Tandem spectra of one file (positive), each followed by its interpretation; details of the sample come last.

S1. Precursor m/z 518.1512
m/z 57.042;4  82.926;4  82.930;4  85.029;19 [C4H5O2+]  97.029;10 [C5H5O2+]  109.029;5 [C6H5O2+]  127.040;11 [C6H7O3+]  145.050;13 [C6H9O4+]  155.156;4  163.039;12 [C9H7O3+]  180.087;6 [C6H14NO5+]  203.034;100 [C11H7O4+]  231.029;7 [C12H7O5+]  233.043;7  251.902;5  261.039;15 [C13H9O6+]  279.049;50 [C13H11O7+]  283.134;7 [C18H19O3+]  291.049;59 [C14H11O7+]  300.790;4  321.060;23 [C15H13O8+]  335.182;14  335.242;6  339.071;59 [C15H15O9+]  424.017;6
Assignment: C21H28NO14+; most likely C21H24O14 as [M+NH4]+. No structure assigned. Confidence 0.97. It comes off at 2.1 min.

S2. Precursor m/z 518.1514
m/z 82.918;6  85.029;22 [C4H5O2+]  97.029;9 [C5H5O2+]  120.081;21  127.039;8 [C6H7O3+]  145.049;14 [C6H9O4+]  163.039;16 [C9H7O3+]  166.086;46 [C9H12NO2+]  176.200;6  203.034;100 [C11H7O4+]  231.029;11 [C12H7O5+]  233.044;8 [C12H9O5+]  261.039;13 [C13H9O6+]  279.049;38  291.049;57 [C14H11O7+]  315.838;6  321.060;18 [C15H13O8+]  335.135;9 [C14H23O9+]  335.173;17 [C18H25NO5+•]  335.230;6  339.070;60 [C15H15O9+]
Assignment: The ion is C21H28NO14+. Confidence 0.99. It comes off at 2.0 min.

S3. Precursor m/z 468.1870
m/z 234.076;14 [C12H12NO4+]  288.123;14 [C16H18NO4+]  306.133;100 [C16H20NO5+]  468.186;20 [C22H30NO10+ precursor]
Assignment: The ion is C22H30NO10+. Confidence 0.98. It comes off at 2.0 min.

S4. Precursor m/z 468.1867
m/z 234.076;13 [C12H12NO4+]  288.123;13 [C16H18NO4+]  306.133;100 [C16H20NO5+]  468.186;20 [C22H30NO10+ precursor]
Assignment: The ion is C22H30NO10+. Confidence 0.98. It comes off at 2.0 min.

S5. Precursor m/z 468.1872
m/z 234.076;13 [C12H12NO4+]  288.123;13 [C16H18NO4+]  306.133;100 [C16H20NO5+]  468.187;19 [C22H30NO10+ precursor]
Assignment: The ion is C22H30NO10+. Confidence 0.98. It comes off at 2.0 min.

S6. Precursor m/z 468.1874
m/z 234.076;13 [C12H12NO4+]  288.123;13 [C16H18NO4+]  306.133;100 [C16H20NO5+]  468.186;21 [C22H30NO10+ precursor]
Assignment: The ion is C22H30NO10+. Confidence 0.98. It comes off at 1.9 min.

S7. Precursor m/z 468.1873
m/z 234.076;12 [C12H12NO4+]  288.123;15 [C16H18NO4+]  306.133;100 [C16H20NO5+]  468.185;19 [C22H30NO10+ precursor]
Assignment: The ion is C22H30NO10+. Confidence 0.98. It comes off at 2.0 min.

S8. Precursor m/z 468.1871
m/z 234.076;13 [C12H12NO4+]  288.123;17 [C16H18NO4+]  306.133;100 [C16H20NO5+]  468.185;22 [C22H30NO10+ precursor]
Assignment: The ion is C22H30NO10+. Confidence 0.98. It comes off at 2.0 min.

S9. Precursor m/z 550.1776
m/z 140.974;6  153.055;26 [C8H9O3+]  163.039;59 [C9H7O3+]  195.065;100 [C10H11O4+]  203.034;52 [C11H7O4+]  261.039;8 [C13H9O6+]  279.049;33 [C13H11O7+]  291.050;23 [C14H11O7+]  321.064;16  339.070;99 [C15H15O9+]  359.919;7  462.355;7
Assignment: C22H32NO15+; most likely C22H28O15 as [M+NH4]+. No structure assigned. Confidence 0.99. It comes off at 2.0 min.

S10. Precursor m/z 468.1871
m/z 234.076;13 [C12H12NO4+]  288.123;16 [C16H18NO4+]  306.133;100 [C16H20NO5+]  468.186;24 [C22H30NO10+ precursor]
Assignment: The ion is C22H30NO10+. Confidence 0.98. It comes off at 2.1 min.

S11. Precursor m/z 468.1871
m/z 234.076;13 [C12H12NO4+]  288.122;14 [C16H18NO4+]  306.133;100 [C16H20NO5+]  468.187;22 [C22H30NO10+ precursor]
Assignment: The ion is C22H30NO10+. Confidence 0.98. It comes off at 2.1 min.

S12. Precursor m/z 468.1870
m/z 234.076;15 [C12H12NO4+]  288.123;15 [C16H18NO4+]  306.133;100 [C16H20NO5+]  468.186;19 [C22H30NO10+ precursor]
Assignment: The ion is C22H30NO10+. Confidence 0.98. It comes off at 2.0 min.

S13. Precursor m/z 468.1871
m/z 234.076;13 [C12H12NO4+]  288.123;12 [C16H18NO4+]  306.133;100 [C16H20NO5+]  468.187;20 [C22H30NO10+ precursor]
Assignment: The ion is C22H30NO10+. Confidence 0.98. It comes off at 2.0 min.

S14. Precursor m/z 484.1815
m/z 182.081;3  250.071;29 [C12H12NO5+]  262.107;6 [C14H16NO4+]  276.123;5 [C15H18NO4+]  304.118;9 [C16H18NO5+]  304.190;11 [C18H26NO3+]  322.128;100 [C16H20NO6+]  322.201;18 [C18H28NO4+]  484.181;34 [C22H30NO11+ precursor]
Assignment: The ion is C22H30NO11+. Confidence 0.92. It comes off at 1.9 min.

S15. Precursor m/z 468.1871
m/z 234.076;12 [C12H12NO4+]  288.123;14 [C16H18NO4+]  306.133;100 [C16H20NO5+]  468.186;22 [C22H30NO10+ precursor]
Assignment: The ion is C22H30NO10+. Confidence 0.98. It comes off at 2.1 min.

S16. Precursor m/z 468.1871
m/z 234.075;14 [C12H12NO4+]  288.123;14 [C16H18NO4+]  306.133;100 [C16H20NO5+]  468.184;20 [C22H30NO10+ precursor]
Assignment: The ion is C22H30NO10+. Class: Quinolines and derivatives. Confidence 0.98. It comes off at 2.0 min.

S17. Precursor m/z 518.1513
m/z 50.985;4  85.029;23 [C4H5O2+]  97.029;6 [C5H5O2+]  126.110;4  127.039;9 [C6H7O3+]  145.050;10 [C6H9O4+]  163.039;13 [C9H7O3+]  166.086;12 [C9H12NO2+]  166.100;4  203.034;100 [C11H7O4+]  231.029;11 [C12H7O5+]  233.043;6  240.264;4  261.038;8  279.049;42  291.050;53 [C14H11O7+]  321.060;20 [C15H13O8+]  335.169;20  339.071;66 [C15H15O9+]  518.148;7 [C21H28NO14+ precursor]
Assignment: C21H28NO14+; most likely C21H24O14 as [M+NH4]+. No structure assigned. Confidence 0.98. It comes off at 2.1 min.

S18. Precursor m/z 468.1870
m/z 234.076;13 [C12H12NO4+]  288.122;15 [C16H18NO4+]  306.133;100 [C16H20NO5+]  335.171;3  468.187;24 [C22H30NO10+ precursor]
Assignment: The ion is C22H30NO10+. Confidence 0.98. It comes off at 2.0 min.

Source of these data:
Organism: Ptelea trifoliata
Instrument: Orbitrap Fusion
Study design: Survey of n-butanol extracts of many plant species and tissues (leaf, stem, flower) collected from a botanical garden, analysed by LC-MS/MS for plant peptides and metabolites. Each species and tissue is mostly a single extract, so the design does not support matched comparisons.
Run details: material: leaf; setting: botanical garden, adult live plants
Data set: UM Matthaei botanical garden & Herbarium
